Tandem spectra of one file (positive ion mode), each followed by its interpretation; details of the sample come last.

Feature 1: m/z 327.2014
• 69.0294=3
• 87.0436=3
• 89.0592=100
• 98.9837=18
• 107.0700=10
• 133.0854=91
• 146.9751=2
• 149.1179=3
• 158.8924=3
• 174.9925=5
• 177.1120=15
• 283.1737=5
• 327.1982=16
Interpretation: Fragments: 133.0854 C6H13O3+, 89.0592 C4H9O2+. heptaethylene glycol, OCCOCCOCCOCCOCCOCCOCCO or a close isomer (C14H30O8, [M+H]+). Class: Organooxygen compounds. Confidence 0.94. Retention time: 0.8 min.
Possible structures for C14H30O8 [M+H]+ (probability): heptaethylene glycol, OCCOCCOCCOCCOCCOCCOCCO (49%) | not listed (51%)

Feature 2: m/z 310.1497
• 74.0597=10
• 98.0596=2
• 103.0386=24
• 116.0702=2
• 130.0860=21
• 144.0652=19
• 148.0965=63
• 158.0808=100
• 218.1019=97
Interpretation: Ion formula C12H24NO8+; adduct and structure open. Confidence 0.97. Retention time: 0.9 min.

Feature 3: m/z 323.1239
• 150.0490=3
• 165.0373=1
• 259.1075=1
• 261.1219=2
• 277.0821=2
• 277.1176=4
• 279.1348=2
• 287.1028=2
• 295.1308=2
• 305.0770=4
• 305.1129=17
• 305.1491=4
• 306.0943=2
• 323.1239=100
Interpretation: Ion formula C15H19N2O6+; adduct and structure open. Confidence 0.99. Retention time: 1.1 min.

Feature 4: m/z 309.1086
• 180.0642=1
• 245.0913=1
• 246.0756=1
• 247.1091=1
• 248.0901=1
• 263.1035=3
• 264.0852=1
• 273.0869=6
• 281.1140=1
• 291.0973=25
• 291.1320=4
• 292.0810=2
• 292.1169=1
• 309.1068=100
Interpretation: Ion formula C14H17N2O6+; adduct and structure open. Confidence 1.00. Retention time: 1.1 min.
Possible structures (probability): Indicaxanthin, O=C([O-])C1=CC(=CC=[N+]2CCCC2C(=O)O)CC(C(=O)O)N1 as [M+H]+ (21%) | O=C(O)C1=NC(C(=O)O)CC(C=CNC(CCCO)C(=O)O)=C1 as [M+H-H2O]+ (4%) | not listed (75%)

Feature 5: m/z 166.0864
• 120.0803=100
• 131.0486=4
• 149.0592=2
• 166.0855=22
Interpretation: Fragments: 131.0486 C9H7O+, 120.0803 C8H10N+. Ion formula C9H12NO2+; adduct and structure open. Confidence 1.00. Retention time: 1.2 min.
Possible structures (probability): Cinnamic acid, O=C(O)C=Cc1ccccc1 as [M+NH4]+ (30%) | Phenylalanine, NC(Cc1ccccc1)C(=O)O as [M+H]+ (13%) | not listed (57%)

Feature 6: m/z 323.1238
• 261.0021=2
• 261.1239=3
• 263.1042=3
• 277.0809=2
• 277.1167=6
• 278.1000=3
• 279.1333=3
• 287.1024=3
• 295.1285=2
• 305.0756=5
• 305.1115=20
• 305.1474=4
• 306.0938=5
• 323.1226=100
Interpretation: Ion formula C15H19N2O6+; adduct and structure open. Confidence 0.99. Retention time: 1.3 min.

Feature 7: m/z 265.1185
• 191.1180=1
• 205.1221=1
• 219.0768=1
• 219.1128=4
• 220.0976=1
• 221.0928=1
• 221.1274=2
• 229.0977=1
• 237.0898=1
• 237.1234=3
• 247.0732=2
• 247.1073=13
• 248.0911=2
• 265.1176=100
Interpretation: Ion formula C13H17N2O4+; adduct and structure open. Confidence 0.99. Retention time: 1.3 min.

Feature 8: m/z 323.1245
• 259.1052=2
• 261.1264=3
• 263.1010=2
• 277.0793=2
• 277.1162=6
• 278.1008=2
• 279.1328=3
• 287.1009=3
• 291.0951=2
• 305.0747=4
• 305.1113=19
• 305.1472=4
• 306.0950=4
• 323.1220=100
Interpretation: Fragment formulas: 305.1113 C15H17N2O5+, 277.1162 C14H17N2O4+. Ion formula C15H19N2O6+; adduct and structure open. Confidence 0.99. Retention time: 1.3 min.

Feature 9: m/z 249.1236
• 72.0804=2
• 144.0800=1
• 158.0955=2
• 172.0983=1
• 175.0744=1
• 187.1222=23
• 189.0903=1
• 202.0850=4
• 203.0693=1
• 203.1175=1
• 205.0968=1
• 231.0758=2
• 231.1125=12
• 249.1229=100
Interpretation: Assigned ions: 231.1125 C13H15N2O2+, 187.1222 C12H15N2+. Likely formula C13H16N2O3 ([M+H]+, ion C13H17N2O3+). Confidence 0.71. Retention time: 1.4 min.

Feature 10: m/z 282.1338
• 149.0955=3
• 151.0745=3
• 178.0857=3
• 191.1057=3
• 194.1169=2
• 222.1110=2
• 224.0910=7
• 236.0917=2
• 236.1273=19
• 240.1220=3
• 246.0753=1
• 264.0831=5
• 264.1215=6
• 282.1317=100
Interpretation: Likely formula C14H19NO5 ([M+H]+, ion C14H20NO5+). Confidence 0.96. Retention time: 1.5 min.

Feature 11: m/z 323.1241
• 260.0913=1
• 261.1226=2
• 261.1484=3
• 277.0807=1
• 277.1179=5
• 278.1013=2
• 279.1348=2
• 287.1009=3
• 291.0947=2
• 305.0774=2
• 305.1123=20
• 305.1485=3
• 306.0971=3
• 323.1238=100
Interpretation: Ion formula C15H19N2O6+; adduct and structure open. Confidence 0.99. Retention time: 1.5 min.

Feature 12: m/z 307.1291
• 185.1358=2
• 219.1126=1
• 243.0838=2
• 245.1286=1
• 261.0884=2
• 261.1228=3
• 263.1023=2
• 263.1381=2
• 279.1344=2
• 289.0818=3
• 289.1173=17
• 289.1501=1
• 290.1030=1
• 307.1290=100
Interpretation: Ion formula C15H19N2O5+; adduct and structure open. Confidence 0.99. Retention time: 1.5 min.

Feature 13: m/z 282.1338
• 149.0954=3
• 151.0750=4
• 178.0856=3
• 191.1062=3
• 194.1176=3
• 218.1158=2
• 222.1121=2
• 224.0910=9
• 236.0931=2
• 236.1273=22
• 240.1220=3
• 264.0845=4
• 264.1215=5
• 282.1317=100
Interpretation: Fragments: 264.1215 C14H18NO4+, 240.1220 C12H18NO4+, 236.1273 C13H18NO3+, 224.0910 C11H14NO4+, 178.0856 C10H12NO2+, 151.0750 C9H11O2+. Likely formula C14H19NO5 ([M+H]+, ion C14H20NO5+). Class: Carboxylic acids and derivatives. Confidence 0.98. Retention time: 1.5 min.

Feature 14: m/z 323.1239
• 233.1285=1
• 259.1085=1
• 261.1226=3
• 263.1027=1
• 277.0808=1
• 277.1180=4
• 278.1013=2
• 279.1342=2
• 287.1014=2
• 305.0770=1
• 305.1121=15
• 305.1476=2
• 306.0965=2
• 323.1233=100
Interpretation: Ion formula C15H19N2O6+; adduct and structure open. Confidence 1.00. Retention time: 1.6 min.

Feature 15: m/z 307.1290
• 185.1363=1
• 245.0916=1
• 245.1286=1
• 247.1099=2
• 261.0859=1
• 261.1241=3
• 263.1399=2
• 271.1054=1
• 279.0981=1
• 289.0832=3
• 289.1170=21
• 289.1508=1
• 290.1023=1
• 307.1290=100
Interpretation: Ion formula C15H19N2O5+; adduct and structure open. Confidence 0.99. Retention time: 1.6 min.

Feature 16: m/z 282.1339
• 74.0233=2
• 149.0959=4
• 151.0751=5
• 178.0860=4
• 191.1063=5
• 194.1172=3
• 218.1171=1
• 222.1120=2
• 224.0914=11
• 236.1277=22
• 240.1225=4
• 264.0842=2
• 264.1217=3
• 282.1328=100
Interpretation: Fragments: 236.1277 C13H18NO3+, 224.0914 C11H14NO4+. Likely formula C14H19NO5 ([M+H]+, ion C14H20NO5+). Class: Carboxylic acids and derivatives. Confidence 0.94. Retention time: 1.7 min.
Possible structures for C14H19NO5 [M+H]+ (probability): CC(=O)C=CC=C(C)C1CNC(C(=O)O)C1CC(=O)O (in silico) (22%) | not listed (78%)

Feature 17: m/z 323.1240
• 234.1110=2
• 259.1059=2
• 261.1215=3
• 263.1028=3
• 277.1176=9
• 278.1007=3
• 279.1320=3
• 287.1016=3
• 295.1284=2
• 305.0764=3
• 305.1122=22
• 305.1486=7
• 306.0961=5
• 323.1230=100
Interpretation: Ion formula C15H19N2O6+; adduct and structure open. Confidence 0.99. Retention time: 1.8 min.

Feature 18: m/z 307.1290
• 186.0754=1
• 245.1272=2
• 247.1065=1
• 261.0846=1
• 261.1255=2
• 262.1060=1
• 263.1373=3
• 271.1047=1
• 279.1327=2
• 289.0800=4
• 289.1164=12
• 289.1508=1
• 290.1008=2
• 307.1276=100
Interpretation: Fragments: 290.1008 C15H16NO5+, 289.1164 C15H17N2O4+, 263.1373 C14H19N2O3+. Ion formula C15H19N2O5+; adduct and structure open. Confidence 0.99. Retention time: 1.8 min.

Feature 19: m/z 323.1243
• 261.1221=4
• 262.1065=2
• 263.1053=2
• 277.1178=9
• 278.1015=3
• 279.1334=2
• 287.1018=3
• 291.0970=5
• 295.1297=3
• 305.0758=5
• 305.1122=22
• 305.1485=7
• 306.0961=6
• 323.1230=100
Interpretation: Ion formula C15H19N2O6+; adduct and structure open. Confidence 0.99. Retention time: 1.9 min.

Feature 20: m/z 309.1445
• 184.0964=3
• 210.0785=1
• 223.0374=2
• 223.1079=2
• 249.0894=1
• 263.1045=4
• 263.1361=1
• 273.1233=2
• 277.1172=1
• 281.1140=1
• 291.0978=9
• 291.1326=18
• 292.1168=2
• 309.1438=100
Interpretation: Fragments: 292.1168 C15H18NO5+, 291.1326 C15H19N2O4+, 277.1172 C14H17N2O4+, 273.1233 C15H17N2O3+, 184.0964 C9H14NO3+. Ion formula C15H21N2O5+; adduct and structure open. Confidence 1.00. Retention time: 2.0 min.

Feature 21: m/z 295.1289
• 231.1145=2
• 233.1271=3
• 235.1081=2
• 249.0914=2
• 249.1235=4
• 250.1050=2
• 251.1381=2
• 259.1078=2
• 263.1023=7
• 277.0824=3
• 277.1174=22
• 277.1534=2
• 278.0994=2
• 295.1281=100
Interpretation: Ion formula C14H19N2O5+; adduct and structure open. Confidence 1.00. Retention time: 2.0 min.

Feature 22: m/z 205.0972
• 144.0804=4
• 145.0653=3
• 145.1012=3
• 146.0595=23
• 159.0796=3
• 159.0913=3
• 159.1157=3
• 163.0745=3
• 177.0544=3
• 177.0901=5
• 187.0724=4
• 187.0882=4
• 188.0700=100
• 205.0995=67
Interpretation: Tentative: Tryptophan (C11H12N2O2, [M+H]+), NC(Cc1c[nH]c2ccccc12)C(=O)O, or a close isomer. Alternative with the same formula: O=C(O)CNCc1c[nH]c2ccccc12. Compound class: Organoheterocyclic compounds > Indoles and derivatives. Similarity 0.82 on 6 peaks. Retention time: 2.1 min.

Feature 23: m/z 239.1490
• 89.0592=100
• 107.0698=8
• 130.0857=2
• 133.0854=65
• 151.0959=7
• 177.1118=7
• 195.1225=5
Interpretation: Fragment formulas: 195.1225 C8H19O5+, 177.1118 C8H17O4+, 151.0959 C6H15O4+, 133.0854 C6H13O3+, 107.0698 C4H11O3+, 89.0592 C4H9O2+. Ion formula C10H23O6+; adduct and structure open. Class: Organooxygen compounds. Possibly formed in the source. Confidence 1.00. Retention time: 2.1 min.

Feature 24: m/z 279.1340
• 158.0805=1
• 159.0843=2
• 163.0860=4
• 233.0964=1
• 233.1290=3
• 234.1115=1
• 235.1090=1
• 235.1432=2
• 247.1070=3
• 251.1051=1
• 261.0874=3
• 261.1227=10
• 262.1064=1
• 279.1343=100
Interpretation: Ion formula C14H19N2O4+; adduct and structure open. Confidence 0.99. Retention time: 2.1 min.

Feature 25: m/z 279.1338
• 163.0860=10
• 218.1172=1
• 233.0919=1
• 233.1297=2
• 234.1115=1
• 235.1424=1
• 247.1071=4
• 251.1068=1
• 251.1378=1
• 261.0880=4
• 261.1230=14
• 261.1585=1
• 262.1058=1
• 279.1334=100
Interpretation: Fragments: 261.1230 C14H17N2O3+, 163.0860 C9H11N2O+. Ion formula C14H19N2O4+; adduct and structure open. Confidence 0.99. Retention time: 2.3 min.

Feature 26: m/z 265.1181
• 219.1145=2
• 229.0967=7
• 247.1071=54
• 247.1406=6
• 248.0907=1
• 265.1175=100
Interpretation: Main product ions: 247.1071 C13H15N2O3+, 229.0967 C13H13N2O2+. Likely formula C13H16N2O4 ([M+H]+, ion C13H17N2O4+). Confidence 0.74. Retention time: 2.3 min.

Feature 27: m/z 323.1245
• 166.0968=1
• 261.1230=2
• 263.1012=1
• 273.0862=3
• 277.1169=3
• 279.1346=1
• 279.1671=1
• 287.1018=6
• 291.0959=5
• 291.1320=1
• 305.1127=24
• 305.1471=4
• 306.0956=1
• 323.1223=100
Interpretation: Fragments: 305.1127 C15H17N2O5+, 291.0959 C14H15N2O5+, 287.1018 C15H15N2O4+, 277.1169 C14H17N2O4+, 273.0862 C14H13N2O4+, 261.1230 C14H17N2O3+. Ion formula C15H19N2O6+; adduct and structure open. Confidence 0.94. Retention time: 2.3 min.

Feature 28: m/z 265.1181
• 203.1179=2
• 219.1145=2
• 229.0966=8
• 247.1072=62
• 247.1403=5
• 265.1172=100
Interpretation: Peaks explained: 247.1072 C13H15N2O3+, 229.0966 C13H13N2O2+. Likely formula C13H16N2O4 ([M+H]+, ion C13H17N2O4+). Confidence 0.74. Retention time: 2.3 min.

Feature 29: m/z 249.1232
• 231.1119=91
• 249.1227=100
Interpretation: Ion formula C13H17N2O3+; adduct and structure open. Confidence 0.96. Retention time: 2.4 min.

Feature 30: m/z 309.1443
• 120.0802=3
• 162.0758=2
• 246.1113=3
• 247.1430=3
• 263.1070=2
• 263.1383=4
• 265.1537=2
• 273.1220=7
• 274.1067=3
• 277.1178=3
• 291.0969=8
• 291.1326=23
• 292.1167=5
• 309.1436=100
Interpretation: Ion formula C15H21N2O5+; adduct and structure open. Confidence 1.00. Retention time: 2.4 min.

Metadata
Source given for the study: environmental samples
MS platform: LTQ Orbitrap Elite
Preparation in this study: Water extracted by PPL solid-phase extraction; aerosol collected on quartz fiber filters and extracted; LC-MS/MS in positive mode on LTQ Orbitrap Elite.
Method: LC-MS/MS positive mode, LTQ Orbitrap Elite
Setting: surf zone
Extract: PPL solid-phase extraction
Material: seawater or river water
Latitude and longitude as deposited: 32.63 N, 117.14 W
Study: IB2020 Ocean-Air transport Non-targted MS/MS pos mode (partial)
